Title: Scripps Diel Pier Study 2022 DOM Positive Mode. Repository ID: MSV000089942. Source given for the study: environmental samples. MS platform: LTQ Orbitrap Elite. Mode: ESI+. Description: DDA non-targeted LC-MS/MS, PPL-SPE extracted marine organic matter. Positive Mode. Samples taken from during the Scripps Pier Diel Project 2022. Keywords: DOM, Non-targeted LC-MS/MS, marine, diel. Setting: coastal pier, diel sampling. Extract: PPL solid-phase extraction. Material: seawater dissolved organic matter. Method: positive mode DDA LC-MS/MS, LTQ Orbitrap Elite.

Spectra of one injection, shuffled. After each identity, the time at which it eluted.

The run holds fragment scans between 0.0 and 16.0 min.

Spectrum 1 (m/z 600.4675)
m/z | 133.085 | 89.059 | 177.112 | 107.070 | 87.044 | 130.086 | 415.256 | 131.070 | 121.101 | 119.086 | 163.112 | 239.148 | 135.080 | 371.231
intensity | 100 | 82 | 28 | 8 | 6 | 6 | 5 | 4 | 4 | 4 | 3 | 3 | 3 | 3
ann | C6H13O3+ | C4H9O2+ | C8H17O4+ | C4H11O3+ | C4H7O2+ | - | - | C6H11O3+ | - | - | - | - | - | -
Interpretation: [M+NH4]+ of C30H62O10: Polidocanol, CCCCCCCCCCCCOCCOCCOCCOCCOCCOCCOCCOCCOCCO, or an isomer much like it. Class: Organooxygen compounds. Confidence 0.91. Elutes at 9.9 min.
Possible structures for C30H62O10 [M+NH4]+ (probability): Polidocanol, CCCCCCCCCCCCOCCOCCOCCOCCOCCOCCOCCOCCOCCO (42%) | other (58%)

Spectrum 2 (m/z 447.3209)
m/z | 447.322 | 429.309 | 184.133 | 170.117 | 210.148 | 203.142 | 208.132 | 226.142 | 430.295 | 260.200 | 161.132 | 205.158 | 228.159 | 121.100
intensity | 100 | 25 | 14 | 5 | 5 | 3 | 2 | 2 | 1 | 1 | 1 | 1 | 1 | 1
ann | precursor | C26H41N2O3+ loss of H2O | C10H18NO2+ | C9H16NO2+ | C12H20NO2+ | C14H19O+ | C12H18NO2+ | C12H20NO3+ | - | C17H26NO+ loss of C9H17NO3 | C12H17+ | C14H21O+ | - | -
Interpretation: The ion is C26H43N2O4+. Confidence 1.00. Elutes at 6.7 min.
Possible structures for C26H42N2O4 [M+H]+ (probability): CC(C=CC1CC2(CO2)CC(CN)O1)=CCC1OC(C)C(NC(=O)C=CC(C)C)CC1C (23%) | CC1=NC2CCCCCCCC(=O)OC3CCC(CCCCCC(=O)OC1CC2)N=C3C (in silico) (3%) | other (74%)

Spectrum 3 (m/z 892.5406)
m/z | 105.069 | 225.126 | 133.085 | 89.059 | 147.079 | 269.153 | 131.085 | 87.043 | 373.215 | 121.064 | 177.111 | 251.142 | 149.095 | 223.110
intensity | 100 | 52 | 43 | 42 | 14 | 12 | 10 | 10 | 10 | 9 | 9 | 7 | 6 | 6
ann | C8H9+ | C16H17O+ | - | - | C10H11O+ | C18H21O2+ | C10H11+ | C4H7O2+ | C26H29O2+ | C8H9O+ | - | C18H19O+ | C10H13O+ | C16H15O+
Interpretation: Likely formula C48H74O14 ([M+NH4]+, ion C48H78NO14+). Class: Benzene and substituted derivatives. Confidence 0.93. Elutes at 9.7 min.
Possible structures for C48H74O14 [M+NH4]+ (probability): CC(c1ccccc1)c1ccc(OCCOCCOCCOCCOCCOCCOCCOCCOCCOCCOCCOCCOCCO)c(C(C)c2ccccc2)c1 (30%) | other (70%)

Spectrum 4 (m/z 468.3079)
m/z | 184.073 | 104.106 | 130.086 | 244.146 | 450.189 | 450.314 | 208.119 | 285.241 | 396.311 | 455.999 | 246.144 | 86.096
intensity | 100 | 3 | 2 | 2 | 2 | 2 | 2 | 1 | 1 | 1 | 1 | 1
ann | C5H15NO4P+ | - | - | - | - | - | - | - | - | - | - | -
Interpretation: lysophosphatidylcholine; LPC 14:0; C22H46NO7P; [M+H]+. The spectrum gives chain length, not branching or attachment site. Elutes at 8.6 min.

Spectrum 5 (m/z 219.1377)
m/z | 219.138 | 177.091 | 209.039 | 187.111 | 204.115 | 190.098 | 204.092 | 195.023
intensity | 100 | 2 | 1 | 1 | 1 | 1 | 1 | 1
ann | precursor | C11H13O2+ loss of C3H6 | - | C13H15O+ loss of CH4O | C13H16O2+• | C12H14O2+• | - | -
Interpretation: The ion is C14H19O2+. Confidence 1.00. Elutes at 8.6 min.

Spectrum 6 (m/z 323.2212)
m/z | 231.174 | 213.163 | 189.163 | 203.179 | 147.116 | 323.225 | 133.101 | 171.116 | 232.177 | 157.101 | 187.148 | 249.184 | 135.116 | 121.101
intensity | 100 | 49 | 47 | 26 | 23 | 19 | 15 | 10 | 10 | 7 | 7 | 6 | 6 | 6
ann | C16H23O+ loss of C3H8O3 | C16H21+ loss of C3H10O4 | C14H21+ loss of C5H10O4 | C15H23+ loss of C4H8O4 | C11H15+ loss of C8H16O4 | - | C10H13+ loss of C9H18O4 | C13H15+ loss of C6H16O4 | - | C12H13+ loss of C7H18O4 | C14H19+ loss of C5H12O4 | C16H25O2+ loss of C3H6O2 | C10H15+ loss of C9H16O4 | C9H13+
Interpretation: The ion is C19H31O4+. Confidence 1.00. Elutes at 8.4 min.

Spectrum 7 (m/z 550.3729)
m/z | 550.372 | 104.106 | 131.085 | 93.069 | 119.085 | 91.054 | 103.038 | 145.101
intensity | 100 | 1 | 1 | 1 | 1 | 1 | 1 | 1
ann | precursor | C5H14NO+ | C10H11+ | C7H9+ | C9H11+ | C7H7+ | C4H7O3+ | C11H13+
Interpretation: Level 4: C31H52NO7+. Elutes at 9.0 min.

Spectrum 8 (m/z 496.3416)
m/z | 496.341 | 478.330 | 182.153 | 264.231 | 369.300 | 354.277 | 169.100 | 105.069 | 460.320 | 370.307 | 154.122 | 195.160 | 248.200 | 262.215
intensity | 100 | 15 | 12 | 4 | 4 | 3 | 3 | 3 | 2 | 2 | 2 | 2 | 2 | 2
ann | precursor | C31H44NO3+ loss of H2O | C11H20NO+ | C17H30NO+ | C25H39NO+• | C24H36NO+ loss of C7H10O3 | C13H13+ | C8H9+ | C31H42NO2+ loss of 2 H2O | - | C9H16NO+ | - | C16H26NO+ | C17H28NO+
Interpretation: The ion is C31H46NO4+. Confidence 0.94. Elutes at 7.0 min.

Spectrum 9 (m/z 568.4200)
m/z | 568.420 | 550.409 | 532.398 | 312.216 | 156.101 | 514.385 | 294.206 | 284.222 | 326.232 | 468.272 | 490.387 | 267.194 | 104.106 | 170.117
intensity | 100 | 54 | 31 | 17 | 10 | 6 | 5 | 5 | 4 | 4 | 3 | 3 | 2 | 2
ann | precursor | C32H56NO6+ loss of H2O | C32H54NO5+ loss of 2 H2O | C17H30NO4+ | C8H14NO2+ | C32H52NO4+ loss of 3 H2O | - | - | C18H32NO4+ | - | C30H52NO4+ loss of C2H6O3 | C16H27O3+ | C5H14NO+ | C9H16NO2+
Interpretation: Tentative composition C32H58NO7+. Confidence 0.75. Elutes at 8.1 min.

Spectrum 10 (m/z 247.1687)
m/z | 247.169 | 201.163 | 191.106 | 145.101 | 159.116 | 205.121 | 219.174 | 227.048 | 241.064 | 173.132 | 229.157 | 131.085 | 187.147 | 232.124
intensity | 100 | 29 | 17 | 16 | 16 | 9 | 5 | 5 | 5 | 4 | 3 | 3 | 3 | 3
ann | precursor | C15H21+ loss of CH2O2 | C12H15O2+ loss of C4H8 | C11H13+ loss of C5H10O2 | C12H15+ loss of C4H8O2 | C13H17O2+ loss of C3H6 | C15H23O+ loss of CO | - | - | C13H17+ loss of C3H6O2 | C16H21O+ loss of H2O | C10H11+ loss of C6H12O2 | C14H19+ loss of C2H4O2 | -
Interpretation: The ion is C16H23O2+. Confidence 1.00. Elutes at 9.6 min.

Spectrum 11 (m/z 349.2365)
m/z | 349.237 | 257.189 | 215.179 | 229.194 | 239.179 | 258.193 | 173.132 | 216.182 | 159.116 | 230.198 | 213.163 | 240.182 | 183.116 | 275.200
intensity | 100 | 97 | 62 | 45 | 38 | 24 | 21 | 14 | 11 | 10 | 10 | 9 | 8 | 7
ann | precursor | C18H25O+ loss of C3H8O3 | C16H23+ loss of C5H10O4 | C17H25+ loss of C4H8O4 | C18H23+ loss of C3H10O4 | - | C13H17+ loss of C8H16O4 | - | C12H15+ loss of C9H18O4 | - | C16H21+ loss of C5H12O4 | - | C14H15+ loss of C7H18O4 | C18H27O2+ loss of C3H6O2
Interpretation: The ion is C21H33O4+. Confidence 1.00. Elutes at 8.8 min.

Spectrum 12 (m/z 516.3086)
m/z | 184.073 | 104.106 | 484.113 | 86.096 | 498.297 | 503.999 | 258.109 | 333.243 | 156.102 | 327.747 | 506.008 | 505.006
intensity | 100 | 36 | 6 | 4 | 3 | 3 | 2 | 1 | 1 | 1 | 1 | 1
ann | C5H15NO4P+ | C5H14NO+ | - | C5H12N+ | - | - | - | - | - | - | - | -
Interpretation: LPC 18:4, C26H46NO7P, [M+H]+; lysophosphatidylcholine by its class-specific fragments. The chain is known only by its carbons and double bonds. Elutes at 8.6 min.

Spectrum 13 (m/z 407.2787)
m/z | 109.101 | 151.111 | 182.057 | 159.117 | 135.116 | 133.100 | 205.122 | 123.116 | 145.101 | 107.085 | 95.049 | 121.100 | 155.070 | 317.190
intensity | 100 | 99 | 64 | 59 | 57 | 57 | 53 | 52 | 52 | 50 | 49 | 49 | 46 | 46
ann | C8H13+ | C10H15O+ | C9H10O4+• | C12H15+ | C10H15+ | C10H13+ | C13H17O2+ | C9H15+ | C11H13+ | C8H11+ | C6H7O+ | C9H13+ | C8H11O3+ | -
Interpretation: Likely formula C24H38O5 ([M+H]+, ion C24H39O5+). Confidence 0.92. Elutes at 9.4 min.

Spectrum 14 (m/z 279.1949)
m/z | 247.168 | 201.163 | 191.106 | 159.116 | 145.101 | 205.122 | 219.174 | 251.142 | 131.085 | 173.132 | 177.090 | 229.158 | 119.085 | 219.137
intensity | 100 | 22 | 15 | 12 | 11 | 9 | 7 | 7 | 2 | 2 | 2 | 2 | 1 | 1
ann | C16H23O2+ loss of CH4O | C15H21+ loss of C2H6O3 | C12H15O2+ loss of C5H12O | C12H15+ loss of C5H12O3 | C11H13+ loss of C6H14O3 | C13H17O2+ loss of C4H10O | C15H23O+ loss of C2H4O2 | - | - | - | - | - | - | -
Interpretation: The ion is C17H27O3+. Confidence 1.00. Elutes at 9.6 min.

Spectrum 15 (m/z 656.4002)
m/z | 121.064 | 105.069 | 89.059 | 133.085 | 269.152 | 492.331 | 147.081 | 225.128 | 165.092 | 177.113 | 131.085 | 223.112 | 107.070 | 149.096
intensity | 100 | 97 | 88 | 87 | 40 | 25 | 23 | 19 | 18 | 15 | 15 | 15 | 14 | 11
ann | C8H9O+ | C8H9+ | C4H9O2+ | C6H13O3+ | C18H21O2+ | C28H46NO6+ loss of C6H12O5 | - | - | - | - | C10H11+ | - | C4H11O3+ | C10H13O+
Interpretation: The ion is C34H58NO11+. Confidence 0.98. Elutes at 8.8 min.

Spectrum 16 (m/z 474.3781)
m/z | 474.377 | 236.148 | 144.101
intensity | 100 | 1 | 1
ann | precursor | C10H22NO5+ | C7H14NO2+
Interpretation: The ion is C26H52NO6+. Class: Carboxylic acids and derivatives. Confidence 0.98. Elutes at 9.4 min.

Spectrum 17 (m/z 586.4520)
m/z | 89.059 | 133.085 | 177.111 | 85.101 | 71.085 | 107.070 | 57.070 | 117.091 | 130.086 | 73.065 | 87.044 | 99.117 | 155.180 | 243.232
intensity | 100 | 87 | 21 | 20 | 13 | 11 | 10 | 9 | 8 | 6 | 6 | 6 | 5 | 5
ann | C4H9O2+ | C6H13O3+ | C8H17O4+ | C6H13+ | C5H11+ | C4H11O3+ | C4H9+ | C6H13O2+ | - | C4H9O+ | C4H7O2+ | C7H15+ | C11H23+ | -
Interpretation: The ion is C29H64NO10+. Class: Organooxygen compounds. Confidence 1.00. Elutes at 9.9 min.

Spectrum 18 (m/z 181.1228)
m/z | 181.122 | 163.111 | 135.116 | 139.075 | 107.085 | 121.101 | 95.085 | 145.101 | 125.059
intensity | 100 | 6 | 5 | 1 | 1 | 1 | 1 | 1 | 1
ann | precursor | C11H15O+ loss of H2O | C10H15+ loss of CH2O2 | C8H11O2+ loss of C3H6 | C8H11+ loss of C3H6O2 | C9H13+ loss of C2H4O2 | C7H11+ loss of C4H6O2 | C11H13+ loss of 2 H2O | C7H9O2+ loss of C4H8
Interpretation: [M+H]+, C11H16O2, CC1(C)CCCC2(C)OC(=O)C=C12, Dihydroactinidiolide [level 2]. Compound class: Benzofurans. Elutes at 7.1 min.

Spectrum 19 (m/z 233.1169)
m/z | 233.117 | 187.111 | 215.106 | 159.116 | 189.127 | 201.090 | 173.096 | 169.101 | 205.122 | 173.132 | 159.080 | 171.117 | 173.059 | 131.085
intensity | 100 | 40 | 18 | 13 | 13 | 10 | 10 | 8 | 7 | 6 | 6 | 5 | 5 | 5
ann | precursor | C13H15O+ loss of CH2O2 | C14H15O2+ loss of H2O | C12H15+ loss of C2H2O3 | C13H17O+ loss of CO2 | - | C12H13O+ loss of C2H4O2 | C13H13+ loss of CH2O2 + H2O | C13H17O2+ loss of CO | - | C11H11O+ loss of C3H6O2 | C13H15+ loss of CH2O3 | - | C10H11+ loss of C4H6O3
Interpretation: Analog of Terrecyclic Acid (C=C1C(=O)CC2C3CCC(C(=O)O)C12CC3(C)C); mass difference -16.0313, -CH4. Ion C14H17O3+, neutral C14H16O3. The link is tentative. Elutes at 7.8 min.

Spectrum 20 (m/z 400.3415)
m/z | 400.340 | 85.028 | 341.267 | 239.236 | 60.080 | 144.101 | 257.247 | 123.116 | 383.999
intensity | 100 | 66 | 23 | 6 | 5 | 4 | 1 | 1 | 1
ann | precursor | C4H5O2+ | C20H37O4+ loss of C3H9N | C16H31O+ loss of C7H15NO3 | C3H10N+ | C7H14NO2+ | - | - | -
Interpretation: The ion is C23H46NO4+. Class: Fatty Acyls. Confidence 1.00. Elutes at 9.3 min.

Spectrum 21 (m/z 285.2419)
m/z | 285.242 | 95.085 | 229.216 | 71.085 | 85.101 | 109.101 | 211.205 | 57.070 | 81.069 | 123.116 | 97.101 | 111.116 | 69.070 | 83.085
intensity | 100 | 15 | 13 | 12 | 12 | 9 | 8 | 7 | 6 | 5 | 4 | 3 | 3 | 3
ann | precursor | C7H11+ loss of C10H22O3 | C14H29O2+ loss of C3H4O | C5H11+ | C6H13+ | C8H13+ loss of C9H20O3 | C14H27O+ loss of C3H6O2 | C4H9+ | C6H9+ | C9H15+ loss of C8H18O3 | C7H13+ loss of C10H20O3 | C8H15+ loss of C9H18O3 | C5H9+ | C6H11+
Interpretation: The ion is C17H33O3+. Confidence 1.00. Elutes at 9.2 min.

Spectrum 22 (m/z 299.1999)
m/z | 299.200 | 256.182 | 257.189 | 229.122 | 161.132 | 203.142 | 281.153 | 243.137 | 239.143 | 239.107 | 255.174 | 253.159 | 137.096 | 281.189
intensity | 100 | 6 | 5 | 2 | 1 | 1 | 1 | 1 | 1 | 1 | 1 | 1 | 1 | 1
ann | precursor | C18H24O+• | C18H25O+ loss of C2H2O | C15H17O2+ loss of C5H10 | C12H17+ loss of C8H10O2 | C14H19O+ loss of C6H8O | - | C16H19O2+ loss of C4H8 | C17H19O+ loss of C3H8O | - | C18H23O+ loss of C2H4O | - | C9H13O+ loss of C11H14O | C20H25O+ loss of H2O
Interpretation: The ion is C20H27O2+. Confidence 0.99. Elutes at 7.4 min.

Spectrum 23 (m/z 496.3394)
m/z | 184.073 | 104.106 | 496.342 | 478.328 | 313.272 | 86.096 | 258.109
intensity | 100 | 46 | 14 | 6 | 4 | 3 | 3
ann | C5H15NO4P+ | C5H14NO+ | precursor | C24H49NO6P+ loss of H2O | C19H37O3+ loss of C5H14NO4P | - | -
Interpretation: Fragments are those of a lysophosphatidylcholine. Mass fits LPC 16:0, C24H50NO7P, as [M+H]+. The spectrum gives chain length, not branching or attachment site. Elutes at 9.4 min.

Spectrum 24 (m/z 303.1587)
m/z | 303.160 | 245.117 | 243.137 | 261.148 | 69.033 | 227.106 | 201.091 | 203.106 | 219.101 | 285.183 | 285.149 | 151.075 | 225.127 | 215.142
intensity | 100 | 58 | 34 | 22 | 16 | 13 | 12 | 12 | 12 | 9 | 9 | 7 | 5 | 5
ann | precursor | C15H17O3+ loss of C3H6O | C16H19O2+ loss of C2H4O2 | C16H21O3+ loss of C2H2O | C4H5O+ | C15H15O2+ loss of C3H8O2 | C13H13O2+ loss of C5H10O2 | C13H15O2+ loss of C5H8O2 | C13H15O3+ loss of C5H8O | - | - | C9H11O2+ loss of C9H12O2 | C16H17O+ loss of C2H6O3 | C15H19O+ loss of C3H4O3
Interpretation: The ion is C18H23O4+. Confidence 1.00. Elutes at 7.9 min.

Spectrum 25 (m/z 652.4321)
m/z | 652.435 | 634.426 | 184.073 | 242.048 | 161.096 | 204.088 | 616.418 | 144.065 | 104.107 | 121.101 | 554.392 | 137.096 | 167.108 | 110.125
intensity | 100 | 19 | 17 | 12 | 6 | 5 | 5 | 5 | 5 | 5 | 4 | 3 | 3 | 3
ann | precursor | - | C5H15NO4P+ | - | C11H13O+ | - | - | C6H10NO3+ | C5H14NO+ | C9H13+ | C31H57NO5P+ loss of C5H6O2 | C9H13O+ | - | -
Interpretation: Lipid: PC O-28:6 (C36H62NO7P, [M+H]+). Sum composition; the individual chains are not resolved. Elutes at 8.3 min.

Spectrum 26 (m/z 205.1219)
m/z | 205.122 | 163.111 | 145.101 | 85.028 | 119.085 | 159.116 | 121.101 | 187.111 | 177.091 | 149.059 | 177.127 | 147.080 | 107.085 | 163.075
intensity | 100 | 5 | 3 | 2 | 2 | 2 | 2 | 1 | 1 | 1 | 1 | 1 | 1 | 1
ann | precursor | C11H15O+ loss of C2H2O | C11H13+ loss of C2H4O2 | C4H5O2+ loss of C9H12 | C9H11+ loss of C4H6O2 | C12H15+ loss of CH2O2 | C9H13+ loss of C4H4O2 | C13H15O+ loss of H2O | C11H13O2+ loss of C2H4 | C9H9O2+ loss of C4H8 | C12H17O+ loss of CO | C10H11O+ loss of C3H6O | C8H11+ loss of C5H6O2 | C10H11O2+ loss of C3H6
Interpretation: The ion is C13H17O2+. Confidence 1.00. Elutes at 7.1 min.

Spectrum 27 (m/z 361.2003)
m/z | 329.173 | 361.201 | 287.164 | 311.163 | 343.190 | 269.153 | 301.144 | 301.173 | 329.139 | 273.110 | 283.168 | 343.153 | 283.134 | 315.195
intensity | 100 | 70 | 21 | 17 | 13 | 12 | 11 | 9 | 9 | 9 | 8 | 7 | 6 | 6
ann | C20H25O4+ loss of CH4O | precursor | C18H23O3+ loss of C3H6O2 | C20H23O3+ loss of CH6O2 | C21H27O4+ loss of H2O | C18H21O2+ loss of C3H8O3 | - | - | - | C16H17O4+ loss of C5H12O | C19H23O2+ loss of C2H6O3 | - | - | C20H27O3+ loss of CH2O2
Interpretation: The ion is C21H29O5+. Confidence 0.99. Elutes at 7.8 min.

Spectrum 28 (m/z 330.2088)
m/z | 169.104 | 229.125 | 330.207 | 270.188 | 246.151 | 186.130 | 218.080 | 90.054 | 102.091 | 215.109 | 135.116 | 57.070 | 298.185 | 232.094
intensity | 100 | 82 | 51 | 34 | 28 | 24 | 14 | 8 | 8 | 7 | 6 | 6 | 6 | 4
ann | C10H17S+ loss of C7H15NO3 | C12H21O2S+ loss of C5H11NO | precursor | C15H28NOS+ loss of C2H4O2 | C12H24NO2S+ loss of C5H8O | C10H20NS+ loss of C7H12O3 | - | C3H8NO2+ | C5H12NO+ | C11H19O2S+ loss of C6H13NO | C10H15+ loss of C7H17NO3S | C4H9+ | - | -
Interpretation: Likely formula C17H31NO3S ([M+H]+, ion C17H32NO3S+). Class: Carboxylic acids and derivatives. Confidence 0.92. Elutes at 9.8 min.

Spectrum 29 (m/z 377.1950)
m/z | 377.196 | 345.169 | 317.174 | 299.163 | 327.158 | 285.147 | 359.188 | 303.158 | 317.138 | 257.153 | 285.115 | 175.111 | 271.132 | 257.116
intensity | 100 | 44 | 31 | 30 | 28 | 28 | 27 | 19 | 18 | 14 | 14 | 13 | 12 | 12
ann | precursor | C20H25O5+ loss of CH4O | C19H25O4+ loss of C2H4O2 | C19H23O3+ loss of C2H6O3 | C20H23O4+ loss of CH6O2 | C18H21O3+ loss of C3H8O3 | - | C18H23O4+ loss of C3H6O2 | C18H21O5+ loss of C3H8O | C17H21O2+ loss of C4H8O4 | - | C12H15O+ | C17H19O3+ loss of C4H10O3 | C16H17O3+ loss of C5H12O3
Interpretation: Likely formula C21H28O6 ([M+H]+, ion C21H29O6+). Confidence 0.85. Elutes at 8.2 min.

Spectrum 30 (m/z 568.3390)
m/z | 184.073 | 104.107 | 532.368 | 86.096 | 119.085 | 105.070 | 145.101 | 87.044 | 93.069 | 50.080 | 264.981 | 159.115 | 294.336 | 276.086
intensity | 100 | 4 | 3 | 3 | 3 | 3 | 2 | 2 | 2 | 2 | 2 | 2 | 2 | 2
ann | C5H15NO4P+ | C5H14NO+ | - | - | - | - | - | - | - | - | - | - | - | -
Interpretation: Fragments are those of a lysophosphatidylcholine. Mass fits LPC 22:6, C30H50NO7P, as [M+H]+. Double-bond position and branching are not determined. Elutes at 9.1 min.
